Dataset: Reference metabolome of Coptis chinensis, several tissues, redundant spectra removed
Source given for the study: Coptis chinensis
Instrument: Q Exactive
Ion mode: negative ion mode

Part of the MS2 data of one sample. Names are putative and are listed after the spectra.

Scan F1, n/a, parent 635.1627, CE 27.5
    93.0345   7 C6H5O-
    111.0452   2
    135.0453   38 C8H7O2-
    137.0243   5 C7H5O3-
    155.0349   6 C7H7O4-
    163.0403   6 C9H7O3-
    173.0455   94 C7H9O5-
    179.0350   69 C9H7O4-
    191.0564   60 C7H11O6-
    353.0883   100 C16H17O9-
Scan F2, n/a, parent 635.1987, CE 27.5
    72.9930   3
    125.0242   3
    137.0242   5 C7H5O3-
    166.0273   5
    181.0506   16 C9H9O4-
    182.0585   100 C9H10O4-•
    187.0973   3
    196.0742   10 C10H12O4-•
    197.0820   86 C10H13O4-
    365.1261   2
    393.1192   2
    545.2022   4
    563.2159   5 C28H35O12- (C2O3 lost)
    635.1983   35 C30H35O15- (precursor)
Scan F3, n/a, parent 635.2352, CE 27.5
    137.0246   6 C7H5O3-
    151.0398   3
    181.0509   12 C9H9O4-
    182.0584   100 C9H10O4-•
    196.0745   4
    197.0820   67 C10H13O4-
    345.0978   4
    347.0770   8 C17H15O8-
    375.1089   13 C19H19O8-
    377.0842   3
    405.1195   5 C20H21O9-
    407.1346   13 C20H23O9-
    603.2116   3

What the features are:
F1 (635.1627): C29H31O16-; most likely C29H32O16 as [M-H]-. No structure assigned. Confidence 0.94.
F2 (635.1987): Best formula C30H36O15 as [M-H]-; not identified further.
F3 (635.2352): C31H39O14-; most likely C31H40O14 as [M-H]-. No structure assigned.
